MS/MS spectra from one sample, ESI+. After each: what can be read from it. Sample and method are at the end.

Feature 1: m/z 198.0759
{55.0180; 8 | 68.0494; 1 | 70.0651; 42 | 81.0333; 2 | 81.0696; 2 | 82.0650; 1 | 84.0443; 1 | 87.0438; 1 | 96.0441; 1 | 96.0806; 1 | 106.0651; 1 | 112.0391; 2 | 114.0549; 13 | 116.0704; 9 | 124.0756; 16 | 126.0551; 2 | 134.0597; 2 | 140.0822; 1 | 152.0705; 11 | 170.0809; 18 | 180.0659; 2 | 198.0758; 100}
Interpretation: Composition C9H12NO4+; not identified further. Likely class: Carboxylic acids and derivatives. Retention 1.5 min.
Annotated peaks: 198.0758: precursor; 180.0659: C9H10NO3+ (H2O lost); 170.0809: C8H12NO3+ (CO lost); 152.0705: C8H10NO2+ (CH2O2 lost); 124.0756: C7H10NO+ (C2H2O3 lost); 116.0704: C5H10NO2+ (C4H2O2 lost); 114.0549: C5H8NO2+ (C4H4O2 lost); 112.0391: C5H6NO2+ (C4H6O2 lost); 81.0696: C6H9+; 81.0333: C5H5O+; 70.0651: C4H8N+; 55.0180: C3H3O+

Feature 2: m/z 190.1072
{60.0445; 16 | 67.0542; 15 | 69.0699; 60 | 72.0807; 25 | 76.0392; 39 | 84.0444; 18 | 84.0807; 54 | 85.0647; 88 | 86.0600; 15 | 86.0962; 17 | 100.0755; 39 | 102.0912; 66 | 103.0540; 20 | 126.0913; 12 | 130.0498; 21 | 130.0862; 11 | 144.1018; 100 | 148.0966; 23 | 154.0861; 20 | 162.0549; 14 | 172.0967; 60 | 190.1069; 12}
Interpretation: Composition C8H16NO4+; not identified further. Likely class: Carboxylic acids and derivatives. Retention 1.6 min.
Annotated peaks: 190.1069: precursor; 172.0967: C8H14NO3+ (H2O lost); 154.0861: C8H12NO2+ (2 H2O lost); 148.0966: C6H14NO3+ (C2H2O lost); 144.1018: C7H14NO2+ (CH2O2 lost); 130.0862: C6H12NO2+ (C2H4O2 lost); 130.0498: C5H8NO3+ (C3H8O lost); 126.0913: C7H12NO+ (CH2O2 + H2O lost); 102.0912: C5H12NO+ (C3H4O3 lost); 100.0755: C5H10NO+ (C3H6O3 lost); 86.0962: C5H12N+; 86.0600: C4H8NO+; 85.0647: C5H9O+; 84.0807: C5H10N+; 84.0444: C4H6NO+; 76.0392: C2H6NO2+; 72.0807: C4H10N+; 69.0699: C5H9+; 67.0542: C5H7+; 60.0445: C2H6NO+

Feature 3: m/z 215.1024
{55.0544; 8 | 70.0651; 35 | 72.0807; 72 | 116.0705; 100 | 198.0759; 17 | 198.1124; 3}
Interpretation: Likely formula C9H14N2O4 ([M+H]+, ion C9H15N2O4+). Likely class: Carboxylic acids and derivatives. Retention 1.5 min.
Chance of each structure for C9H14N2O4 [M+H]+: NC(=O)CCC(=O)N1CCCC1C(=O)O (in silico) (0.18); something else (0.82)
Annotated peaks: 198.0759: C9H12NO4+ (NH3 lost); 116.0705: C5H10NO2+ (C4H5NO2 lost); 72.0807: C4H10N+; 70.0651: C4H8N+; 55.0544: C4H7+

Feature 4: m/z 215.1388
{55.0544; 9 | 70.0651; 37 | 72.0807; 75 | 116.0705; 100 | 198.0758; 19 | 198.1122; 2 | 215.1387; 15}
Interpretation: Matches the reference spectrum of Valylproline. Formula C10H18N2O3, ion [M+H]+, structure CC(C)C(N)C(=O)N1CCCC1C(=O)O. Class: Carboxylic acids and derivatives. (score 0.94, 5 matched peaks). Retention 1.5 min.
Annotated peaks: 215.1387: precursor; 116.0705: C5H10NO2+ from *N1CCCC1C(=O)O; 72.0807: C4H10N+ valine immonium; 70.0651: C4H8N+ pyrrolinium (proline/pyrrolidine immonium); 55.0544: C4H7+

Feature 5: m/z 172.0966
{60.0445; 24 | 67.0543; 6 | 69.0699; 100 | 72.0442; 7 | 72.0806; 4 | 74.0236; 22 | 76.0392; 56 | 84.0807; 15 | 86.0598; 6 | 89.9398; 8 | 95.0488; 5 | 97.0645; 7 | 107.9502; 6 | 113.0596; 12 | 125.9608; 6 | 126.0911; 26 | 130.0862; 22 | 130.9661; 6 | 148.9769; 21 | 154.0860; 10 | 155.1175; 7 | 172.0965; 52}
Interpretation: Composition C8H14NO3+; not identified further. Likely class: Carboxylic acids and derivatives. Retention 1.6 min.
Annotated peaks: 172.0965: precursor; 154.0860: C8H12NO2+ (H2O lost); 130.0862: C6H12NO2+ (C2H2O lost); 126.0911: C7H12NO+ (CH2O2 lost); 113.0596: C6H9O2+ (C2H5NO lost); 97.0645: C6H9O+ (C2H5NO2 lost); 95.0488: C6H7O+ (C2H7NO2 lost); 86.0598: C4H8NO+ (C4H6O2 lost); 84.0807: C5H10N+ (C3H4O3 lost); 76.0392: C2H6NO2+ (C6H8O lost); 74.0236: C2H4NO2+ (C6H10O lost); 72.0806: C4H10N+; 72.0442: C3H6NO+; 69.0699: C5H9+; 67.0543: C5H7+; 60.0445: C2H6NO+

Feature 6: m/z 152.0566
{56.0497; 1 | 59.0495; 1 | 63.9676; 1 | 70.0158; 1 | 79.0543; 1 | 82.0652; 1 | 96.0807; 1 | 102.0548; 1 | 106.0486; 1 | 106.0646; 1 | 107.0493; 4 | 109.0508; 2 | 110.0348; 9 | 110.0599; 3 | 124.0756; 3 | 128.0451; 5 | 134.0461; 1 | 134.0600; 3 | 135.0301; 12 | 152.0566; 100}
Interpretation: Composition C5H6N5O+; not identified further. Retention 1.5 min.
Annotated peaks: 152.0566: precursor; 135.0301: C5H3N4O+ (NH3 lost); 134.0461: C5H4N5+ (H2O lost); 110.0348: C4H4N3O+ (CH2N2 lost); 109.0508: C4H5N4+ (HNCO lost); 56.0497: C3H6N+ (C2N4O lost)

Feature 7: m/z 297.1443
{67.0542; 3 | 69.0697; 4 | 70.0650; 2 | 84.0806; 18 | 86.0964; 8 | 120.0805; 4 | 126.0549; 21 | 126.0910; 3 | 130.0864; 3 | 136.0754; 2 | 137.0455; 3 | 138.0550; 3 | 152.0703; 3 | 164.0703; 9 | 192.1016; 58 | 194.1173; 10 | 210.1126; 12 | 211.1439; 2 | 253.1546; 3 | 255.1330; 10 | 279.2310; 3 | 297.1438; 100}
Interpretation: Likely formula C14H20N2O5 ([M+H]+, ion C14H21N2O5+). Likely class: Carboxylic acids and derivatives. Retention 1.6 min.
Chance of each structure for C14H20N2O5 [M+H]+: CC(=O)NC(CCCCn1cc(O)c(=O)cc1C)C(=O)O (in silico) (0.07); CC(=O)NC(CCCCn1ccc(=O)c(O)c1C)C(=O)O (in silico) (0.05); CC(=O)NC(CCCCNCC(=O)c1ccco1)C(=O)O (in silico) (0.04); something else (0.84)
Annotated peaks: 297.1438: precursor; 255.1330: C12H19N2O4+ (C2H2O lost); 253.1546: C13H21N2O3+ (CO2 lost); 210.1126: C11H16NO3+ (C3H5NO2 lost); 194.1173: C11H16NO2+; 192.1016: C11H14NO2+; 164.0703: C9H10NO2+; 152.0703: C8H10NO2+; 138.0550: C7H8NO2+; 130.0864: C6H12NO2+; 126.0910: C7H12NO+; 126.0549: C6H8NO2+; 120.0805: C8H10N+; 86.0964: C5H12N+; 84.0806: C5H10N+; 69.0697: C5H9+; 67.0542: C5H7+

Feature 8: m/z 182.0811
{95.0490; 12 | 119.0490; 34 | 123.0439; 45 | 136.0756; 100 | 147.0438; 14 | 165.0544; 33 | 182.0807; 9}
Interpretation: C9H11NO3, seen as [M+H]+. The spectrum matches Tyrosine, NC(Cc1ccc(O)cc1)C(=O)O (MSI level 2). Belongs to Organic acids and derivatives > Carboxylic acids and derivatives. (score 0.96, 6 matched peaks). Retention 1.5 min.
Annotated peaks: 182.0807: precursor; 165.0544: C9H9O3+ (NH3 lost); 147.0438: C9H7O2+ (H2O + NH3 lost); 136.0756: C8H10NO+ (CH2O2 lost); 123.0439: C7H7O2+ (C2H5NO lost); 119.0490: C8H7O+ (CH5NO2 lost); 95.0490: C6H7O+ (C3H5NO2 lost)

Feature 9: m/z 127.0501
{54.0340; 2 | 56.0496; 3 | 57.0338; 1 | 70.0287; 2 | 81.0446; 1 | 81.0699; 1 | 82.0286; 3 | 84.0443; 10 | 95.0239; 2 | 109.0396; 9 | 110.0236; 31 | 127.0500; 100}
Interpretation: Thymine, C5H6N2O2, [M+H]+, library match (level 2). SMILES Cc1c[nH]c(=O)[nH]c1=O. Class: Organoheterocyclic compounds > Diazines. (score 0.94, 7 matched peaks). Retention 1.6 min.
Annotated peaks: 127.0500: precursor; 110.0236: C5H4NO2+ (NH3 lost); 109.0396: C5H5N2O+ (H2O lost); 84.0443: C4H6NO+ (HNCO lost); 82.0286: C4H4NO+ (CH3NO lost); 81.0446: C4H5N2+ (CH2O2 lost); 56.0496: C3H6N+ (C2HNO2 lost); 54.0340: C3H4N+ (C2H3NO2 lost)

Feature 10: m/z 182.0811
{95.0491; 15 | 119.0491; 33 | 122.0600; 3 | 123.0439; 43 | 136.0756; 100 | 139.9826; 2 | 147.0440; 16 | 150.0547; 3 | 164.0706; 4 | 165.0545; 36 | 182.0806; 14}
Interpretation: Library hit: Tyrosine; C9H11NO3; [M+H]+; NC(Cc1ccc(O)cc1)C(=O)O. Belongs to Carboxylic acids and derivatives. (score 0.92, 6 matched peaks). Retention 1.6 min.
Annotated peaks: 182.0806: precursor; 165.0545: C9H9O3+ (NH3 lost); 147.0440: C9H7O2+ (H2O + NH3 lost); 136.0756: C8H10NO+ (CH2O2 lost); 123.0439: C7H7O2+ (C2H5NO lost); 119.0491: C8H7O+ (CH5NO2 lost); 95.0491: C6H7O+ (C3H5NO2 lost)

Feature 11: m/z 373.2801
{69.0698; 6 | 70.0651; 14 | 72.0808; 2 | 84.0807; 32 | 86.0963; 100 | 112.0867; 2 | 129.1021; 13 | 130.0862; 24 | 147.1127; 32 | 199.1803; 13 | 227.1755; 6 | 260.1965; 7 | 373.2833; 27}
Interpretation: [M+H]+, C18H36N4O4, CCC(C)C(N)C(=O)NC(C(=O)NC(CCCCN)C(=O)O)C(C)CC, isoleucylisoleucyllysine [level 2] Isomers are not excluded. (Organic Polymers > Polypeptides). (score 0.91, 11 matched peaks). Retention 1.5 min.
Annotated peaks: 373.2833: precursor; 260.1965: C12H26N3O3+; 227.1755: C12H23N2O2+; 199.1803: C11H23N2O+; 147.1127: C6H15N2O2+; 130.0862: C6H12NO2+; 129.1021: C6H13N2O+; 86.0963: C5H12N+; 84.0807: C5H10N+; 72.0808: C4H10N+; 70.0651: C4H8N+

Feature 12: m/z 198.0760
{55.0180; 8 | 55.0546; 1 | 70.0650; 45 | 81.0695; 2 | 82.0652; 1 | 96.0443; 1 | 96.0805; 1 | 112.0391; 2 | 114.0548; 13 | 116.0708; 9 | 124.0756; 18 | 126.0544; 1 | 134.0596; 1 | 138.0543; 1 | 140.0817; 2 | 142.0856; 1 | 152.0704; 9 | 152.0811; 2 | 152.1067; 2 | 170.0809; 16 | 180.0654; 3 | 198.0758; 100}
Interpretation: Composition C9H12NO4+; not identified further. Likely class: Carboxylic acids and derivatives. Retention 1.6 min.
Annotated peaks: 198.0758: precursor; 180.0654: C9H10NO3+ (H2O lost); 170.0809: C8H12NO3+ (CO lost); 152.0704: C8H10NO2+ (CH2O2 lost); 124.0756: C7H10NO+ (C2H2O3 lost); 116.0708: C5H10NO2+ (C4H2O2 lost); 114.0548: C5H8NO2+ (C4H4O2 lost); 112.0391: C5H6NO2+ (C4H6O2 lost); 81.0695: C6H9+; 70.0650: C4H8N+; 55.0180: C3H3O+

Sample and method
Organism: Mus musculus
MS platform: Q Exactive
Study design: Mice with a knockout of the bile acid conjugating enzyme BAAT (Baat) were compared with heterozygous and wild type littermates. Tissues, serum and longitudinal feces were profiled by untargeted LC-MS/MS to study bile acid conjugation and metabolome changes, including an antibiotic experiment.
Extract: 70% methanol
Material: feces
Genotype: heterozygous Baat knockout
Title: BAAT knockout mouse metabolome
MassIVE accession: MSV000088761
